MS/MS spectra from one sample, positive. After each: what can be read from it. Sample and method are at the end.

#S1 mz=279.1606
261.222 347
261.191 74
261.151 70 C16H21O3+ (H2O lost)
243.211 219
233.227 97
219.212 84
219.058 109
167.108 86 C10H15O2+
164.921 354
161.133 104 C12H17+
155.144 78 C10H19O+
153.128 102 C10H17O+
149.133 126 C11H17+
149.097 118 C10H13O+
149.024 999 C8H5O3+
147.118 122 C11H15+
141.129 115 C9H17O+
137.133 115 C10H17+
135.118 161 C10H15+
135.081 108 C9H11O+
133.102 100 C10H13+
131.086 75 C10H11+
123.117 182 C9H15+
121.102 312 C9H13+
119.086 73 C9H11+
109.102 286 C8H13+
107.087 102 C8H11+
97.102 83 C7H13+
97.065 84 C6H9O+
95.086 451 C7H11+
93.071 131 C7H9+
90.977 153
83.086 102 C6H11+
81.071 470 C6H9+
80.949 682
79.055 69 C6H7+
Result: Ion formula C16H23O4+; adduct and structure open. Retention 1290 s. Collision energy 25.
Ranked candidates for C16H22O4 [M+H]+: Dibutyl phthalate, CCCCOC(=O)c1ccccc1C(=O)OCCCC 0.18 | other 0.82

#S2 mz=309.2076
309.208 284 C18H29O4+ (precursor)
291.231 167
291.197 999 C18H27O3+ (H2O lost)
277.216 523
273.187 357 C18H25O2+ (2 H2O lost)
263.201 153
249.186 127
245.191 337
231.215 107
221.156 182 C14H21O2+ (C4H8O2 lost)
193.123 377 C12H17O2+
179.144 116 C12H19O+
179.108 128 C11H15O2+
165.092 192 C10H13O2+
147.119 99 C11H15+
139.075 95
137.097 158 C9H13O+
133.102 158 C10H13+
123.118 101 C9H15+
119.086 145 C9H11+
109.102 203 C8H13+
107.087 192 C8H11+
105.071 104 C8H9+
95.086 139 C7H11+
90.977 459
82.089 98
81.071 149 C6H9+
Result: Ion formula C18H29O4+; adduct and structure open. Retention 1299 s. Collision energy 25.

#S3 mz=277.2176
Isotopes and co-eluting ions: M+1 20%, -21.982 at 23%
277.217 999 C18H29O2+ (precursor)
259.205 154
249.222 157
248.941 42
241.196 95
231.212 227 C17H27+ (CH2O2 lost)
227.111 99
217.196 65
179.143 64
179.108 69 C11H15O2+ (C7H14 lost)
175.149 42 C13H19+
175.113 35 C12H15O+
165.128 44 C11H17O+
165.092 86 C10H13O2+
161.134 53 C12H17+
161.096 52
157.102 39
149.133 82 C11H17+
147.118 101 C11H15+
139.058 32
137.097 35 C9H13O+
135.118 62 C10H15+
133.102 141 C10H13+
131.086 35 C10H11+
123.118 47 C9H15+
121.102 72 C9H13+
120.127 36
119.086 109 C9H11+
113.097 40 C7H13O+
109.102 67 C8H13+
107.086 70 C8H11+
95.086 61 C7H11+
93.071 70 C7H9+
91.055 36 C7H7+
81.071 77 C6H9+
79.055 36 C6H7+
Result: Ion formula C18H29O2+; adduct and structure open. May be an in-source fragment of S2. Retention 1302 s. Collision energy 25.

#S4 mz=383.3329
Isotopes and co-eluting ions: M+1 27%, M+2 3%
383.332 999 C27H43O+ (precursor)
365.322 13 C27H41+ (H2O lost)
247.243 9 C18H31+
227.916 6
163.149 6 C12H19+
157.102 10 C12H13+
107.050 6 C7H7O+
95.086 11 C7H11+
81.071 30 C6H9+
Result: Ion formula C27H43O+; adduct and structure open. Likely class: Steroids and steroid derivatives. Retention 1297 s. Collision energy 25.

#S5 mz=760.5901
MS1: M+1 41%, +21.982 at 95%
359.028 130
299.064 144
227.200 344
184.074 999 C5H15NO4P+
89.099 99
86.959 90
Result: Level 3: PC 34:1 | C42H82NO8P | [M+H]+. Sum composition; the individual chains are not resolved. Retention 1288 s. Collision energy 25.

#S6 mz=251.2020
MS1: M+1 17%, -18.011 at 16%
251.202 999 C16H27O2+ (precursor)
233.191 272 C16H25O+ (H2O lost)
215.181 303 C16H23+ (2 H2O lost)
191.180 82
187.148 53
167.144 61 C11H19O+ (C5H8O lost)
159.117 83
153.091 59 C9H13O2+ (C7H14 lost)
151.112 62 C10H15O+
149.133 58 C11H17+
149.097 152 C10H13O+
147.117 92 C11H15+
145.102 82
141.128 76 C9H17O+
135.117 145 C10H15+
135.081 90 C9H11O+
133.102 86 C10H13+
127.113 68 C8H15O+
123.117 85 C9H15+
123.081 74 C8H11O+
121.102 213 C9H13+
119.086 69 C9H11+
113.097 93 C7H13O+
111.081 77 C7H11O+
109.102 127 C8H13+
107.086 104 C8H11+
99.081 103 C6H11O+
97.102 68 C7H13+
97.066 82 C6H9O+
95.086 204 C7H11+
95.050 66 C6H7O+
93.071 100 C7H9+
91.055 53 C7H7+
85.066 63 C5H9O+
81.071 204 C6H9+
79.055 104 C6H7+
Result: Ion formula C16H27O2+; adduct and structure open. Retention 1301 s. Collision energy 25.

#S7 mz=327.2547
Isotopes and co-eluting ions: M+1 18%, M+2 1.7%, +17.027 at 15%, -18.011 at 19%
327.254 999 C19H35O4+ (precursor)
309.246 81 C19H33O3+ (H2O lost)
295.228 199 C18H31O3+ (CH4O lost)
277.216 83
271.227 324
253.217 89 C16H29O2+ (C3H6O2 lost)
235.207 141 C16H27O+ (C3H8O3 lost)
225.222 164 C15H29O+
217.196 227
207.212 129 C15H27+
165.128 84 C11H17O+
151.149 68 C11H19+
151.113 97 C10H15O+
147.118 75 C11H15+
141.128 93 C9H17O+
139.112 66 C9H15O+
137.133 100 C10H17+
137.097 109 C9H13O+
135.117 107 C10H15+
133.102 119 C10H13+
129.055 114 C6H9O3+
127.113 87 C8H15O+
125.134 69 C9H17+
123.117 252 C9H15+
121.102 122 C9H13+
113.097 70 C7H13O+
111.118 111 C8H15+
109.102 277 C8H13+
99.081 99 C6H11O+
98.985 134
97.102 232 C7H13+
95.086 361 C7H11+
89.061 93
85.066 71 C5H9O+
83.087 191 C6H11+
81.071 262 C6H9+
Result: Ion formula C19H35O4+; adduct and structure open. Retention 1300 s. Collision energy 25.

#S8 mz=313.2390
299.258 150
295.227 596
277.217 524
271.228 999 C16H31O3+ (C2H2O lost)
271.196 121
266.912 389
263.238 153
257.249 155 C16H33O2+ (C2O2 lost)
253.219 144
248.902 594
245.228 148
235.207 193 C16H27O+ (C2H6O3 lost)
220.907 141
217.196 266 C16H25+ (C2H8O4 lost)
189.167 131
164.921 212
161.134 124 C12H17+
149.134 156 C11H17+
147.118 137 C11H15+
141.128 186 C9H17O+
137.133 230 C10H17+
135.118 184 C10H15+
133.102 215 C10H13+
125.134 136 C9H17+
125.097 149 C8H13O+
123.118 315 C9H15+
121.102 221 C9H13+
111.118 221 C8H15+
109.102 512 C8H13+
107.087 145 C8H11+
97.102 362 C7H13+
95.086 643 C7H11+
90.977 371
85.102 278 C6H13+
83.087 448 C6H11+
81.071 397 C6H9+
Result: Ion formula C18H33O4+; adduct and structure open. Retention 1292 s. Collision energy 25.

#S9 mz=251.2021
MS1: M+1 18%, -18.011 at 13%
251.201 999 C16H27O2+ (precursor)
241.989 77
233.190 290
233.156 95
233.118 87
230.006 76
215.180 321 C16H23+ (2 H2O lost)
173.134 66 C13H17+ (C3H10O2 lost)
167.143 98 C11H19O+ (C5H8O lost)
163.112 84 C11H15O+ (C5H12O lost)
149.133 72 C11H17+
149.097 77 C10H13O+
147.117 126 C11H15+
145.102 99
135.118 171 C10H15+
135.081 174 C9H11O+
133.102 166 C10H13+
131.086 104 C10H11+
127.112 89 C8H15O+
123.117 104 C9H15+
123.081 79 C8H11O+
121.102 192 C9H13+
121.066 74 C8H9O+
119.086 164 C9H11+
113.097 104 C7H13O+
109.102 223 C8H13+
107.086 166 C8H11+
99.081 80 C6H11O+
98.985 71
97.066 87 C6H9O+
95.086 207 C7H11+
93.071 196 C7H9+
85.102 70 C6H13+
85.066 68 C5H9O+
81.071 186 C6H9+
79.055 116 C6H7+
Result: Ion formula C16H27O2+; adduct and structure open. Retention 1294 s. Collision energy 25.

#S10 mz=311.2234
311.223 281 C18H31O4+ (precursor)
293.212 763
293.179 140
279.232 409
275.202 999 C18H27O2+ (2 H2O lost)
265.216 136
261.221 126
257.192 124 C18H25O+ (3 H2O lost)
251.201 150
247.206 247
233.226 136
229.197 142 C17H25+ (CH6O4 lost)
228.879 131
191.143 119
173.134 126
169.123 126 C10H17O2+
164.921 816
153.128 147 C10H17O+
145.102 121 C11H13+
141.128 183 C9H17O+
137.133 171 C10H17+
135.117 187 C10H15+
133.101 185 C10H13+
131.086 118 C10H11+
127.112 128 C8H15O+
123.117 208 C9H15+
121.102 314 C9H13+
111.081 115 C7H11O+
109.102 298 C8H13+
107.086 150 C8H11+
99.081 165 C6H11O+
97.102 147 C7H13+
95.086 443 C7H11+
95.050 119 C6H7O+
83.086 118 C6H11+
81.071 341 C6H9+
Result: Ion formula C18H31O4+; adduct and structure open. Retention 1303 s. Collision energy 25.

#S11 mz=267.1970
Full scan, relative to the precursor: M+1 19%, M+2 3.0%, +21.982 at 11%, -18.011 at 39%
267.197 999 C16H27O3+ (precursor)
249.186 751 C16H25O2+ (H2O lost)
249.155 102
239.202 202
231.176 133 C16H23O+ (2 H2O lost)
221.191 166
213.164 87
203.180 132 C15H23+ (CH2O2 + H2O lost)
189.164 65
169.088 95
165.129 78 C11H17O+
161.133 75 C12H17+
153.091 65
151.113 122 C10H15O+
147.117 123
137.097 125 C9H13O+
137.060 89
135.117 73 C10H15+
133.102 132 C10H13+
127.113 63 C8H15O+
123.118 72 C9H15+
123.081 120 C8H11O+
121.102 81 C9H13+
119.086 110 C9H11+
113.097 120
109.102 169 C8H13+
109.066 87 C7H9O+
107.086 132 C8H11+
105.070 64 C8H9+
97.102 67 C7H13+
95.086 204 C7H11+
95.050 73
93.071 118 C7H9+
85.102 71
81.071 170 C6H9+
79.055 68 C6H7+
Result: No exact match. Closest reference: FA 18:2;O ([M+H]+ 297.2424), shifted by -30.0470 (-C2H6). Formula C16H26O3, [M+H]+. The link is tentative. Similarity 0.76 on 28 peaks. Retention 1289 s. Collision energy 25.

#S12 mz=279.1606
261.222 314
261.189 87
261.151 98 C16H21O3+ (H2O lost)
243.212 196
233.227 70
219.212 95
219.060 79
181.123 91 C11H17O2+ (C5H6O2 lost)
167.108 73 C10H15O2+
164.921 280
159.117 92 C12H15+
155.144 135 C10H19O+
153.128 86 C10H17O+
153.092 65 C9H13O2+
149.133 68 C11H17+
149.097 130 C10H13O+
149.024 999 C8H5O3+
147.118 118 C11H15+
141.128 109 C9H17O+
137.133 118 C10H17+
135.118 194 C10H15+
135.082 112 C9H11O+
133.102 85 C10H13+
131.086 70 C10H11+
123.118 214 C9H15+
121.102 322 C9H13+
109.102 338 C8H13+
107.086 188 C8H11+
105.071 77 C8H9+
97.102 64 C7H13+
95.086 462 C7H11+
93.071 162 C7H9+
90.978 124
83.086 81 C6H11+
81.071 484 C6H9+
80.949 678
Result: C16H23O4+; most likely C16H22O4 as [M+H]+. No structure assigned. Retention 1305 s. Collision energy 25.
Ranked candidates for C16H22O4 [M+H]+: Dibutyl phthalate, CCCCOC(=O)c1ccccc1C(=O)OCCCC 0.12 | bis(prop-1-ynyl) decanedioate, CC#COC(=O)CCCCCCCCC(=O)OC#CC 0.04 | other 0.84

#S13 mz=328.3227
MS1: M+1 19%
328.322 999 C20H42NO2+ (precursor)
311.222 40
293.212 55
283.999 24
283.264 423 C18H35O2+ (C2H7N lost)
283.180 24
275.201 60
230.223 35
135.118 32 C10H15+
133.087 28
110.106 24
109.102 29 C8H13+
95.086 36 C7H11+
90.092 91 C4H12NO+
81.071 40 C6H9+
Result: Ion formula C20H42NO2+; adduct and structure open. Retention 1289 s. Collision energy 25.
Ranked candidates for C20H41NO2 [M+H]+: 2-(dimethylamino)ethyl hexadecanoate, CCCCCCCCCCCCCCCC(=O)OCCN(C)C 0.25 | 1-(dimethylamino)ethyl hexadecanoate, CCCCCCCCCCCCCCCC(=O)OC(C)N(C)C 0.07 | N-ethyl-N-(2-hydroxyethyl)hexadecanamide, CCCCCCCCCCCCCCCC(=O)N(CC)CCO 0.06 | other 0.62

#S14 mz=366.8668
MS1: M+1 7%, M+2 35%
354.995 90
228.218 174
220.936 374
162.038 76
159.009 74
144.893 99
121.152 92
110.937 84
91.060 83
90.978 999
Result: Unknown. Retention 1302 s. Collision energy 25.

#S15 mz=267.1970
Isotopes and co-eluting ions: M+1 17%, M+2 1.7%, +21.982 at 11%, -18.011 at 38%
267.196 999 C16H27O3+ (precursor)
249.217 73
249.186 947 C16H25O2+ (H2O lost)
239.202 202
231.212 63
231.175 123
225.184 72
221.191 177 C15H25O+ (CH2O2 lost)
221.155 63
220.907 91
213.163 71
203.181 123 C15H23+ (CH2O2 + H2O lost)
189.166 79
165.129 86 C11H17O+
161.133 63 C12H17+
161.098 70
151.112 125
147.118 153 C11H15+
137.097 115 C9H13O+
137.061 71
135.118 63 C10H15+
133.102 155 C10H13+
123.118 101 C9H15+
123.081 138 C8H11O+
121.102 118 C9H13+
119.086 154 C9H11+
113.097 130
109.102 145 C8H13+
109.065 63 C7H9O+
107.086 94 C8H11+
105.071 101 C8H9+
99.081 98 C6H11O+
95.086 268 C7H11+
93.071 100 C7H9+
83.087 95 C6H11+
81.071 198 C6H9+
Result: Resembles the [M+H]+ spectrum of FA 18:2;O (m/z 297.2424); the precursor differs by -C2H6. Likely C16H26O3, observed as [M+H]+. The scaffold is a hypothesis. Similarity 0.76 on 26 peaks. Retention 1296 s. Collision energy 25.

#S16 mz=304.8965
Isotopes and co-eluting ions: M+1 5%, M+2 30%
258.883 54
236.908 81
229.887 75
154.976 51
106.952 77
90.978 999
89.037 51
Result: No annotation. Retention 1296 s. Collision energy 25.

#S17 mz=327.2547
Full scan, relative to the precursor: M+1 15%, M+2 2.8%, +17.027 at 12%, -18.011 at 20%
327.254 999 C19H35O4+ (precursor)
309.242 77
295.229 172 C18H31O3+ (CH4O lost)
291.197 115
277.218 92 C18H29O2+ (CH6O2 lost)
271.227 332
253.217 80
235.207 128 C16H27O+ (C3H8O3 lost)
225.223 116 C15H29O+
217.196 208 C16H25+
207.211 114
165.128 75 C11H17O+
161.133 69 C12H17+
151.149 84 C11H19+
147.118 95 C11H15+
141.128 72 C9H17O+
137.133 120 C10H17+
137.097 73 C9H13O+
135.117 130 C10H15+
133.086 100
129.056 83 C6H9O3+
127.112 110 C8H15O+
123.118 169 C9H15+
121.102 110 C9H13+
119.086 72 C9H11+
113.097 98 C7H13O+
111.118 121 C8H15+
109.102 293 C8H13+
99.081 133 C6H11O+
98.985 104
97.102 205 C7H13+
95.087 364 C7H11+
89.061 113
85.066 70 C5H9O+
83.086 176 C6H11+
81.071 268 C6H9+
Result: Ion formula C19H35O4+; adduct and structure open. Retention 1293 s. Collision energy 25.

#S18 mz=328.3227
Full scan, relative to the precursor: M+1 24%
328.322 999 C20H42NO2+ (precursor)
311.222 61
293.213 59
283.264 433 C18H35O2+ (C2H7N lost)
275.202 31
272.232 40
135.080 33
125.997 23
109.102 28 C8H13+
95.086 38 C7H11+
90.092 125 C4H12NO+
81.071 45 C6H9+
Result: Ion formula C20H42NO2+; adduct and structure open. Retention 1303 s. Collision energy 25.
Ranked candidates for C20H41NO2 [M+H]+: 2-(dimethylamino)ethyl hexadecanoate, CCCCCCCCCCCCCCCC(=O)OCCN(C)C 0.25 | 1-(dimethylamino)ethyl hexadecanoate, CCCCCCCCCCCCCCCC(=O)OC(C)N(C)C 0.07 | N-ethyl-N-(2-hydroxyethyl)hexadecanamide, CCCCCCCCCCCCCCCC(=O)N(CC)CCO 0.06 | other 0.62

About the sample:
Sample origin: Mus musculus
Instrument: Thermo Q Exactive Plus Orbitrap
Sample: method: positive mode, reversed phase C18; time: 16 weeks; genotype: wild type; treatment: high-fat diet; material: liver; chromatography: Reversed phase; ACQUITY UPLC CSH C18 (100 x 2.1mm,1.7um)
Title: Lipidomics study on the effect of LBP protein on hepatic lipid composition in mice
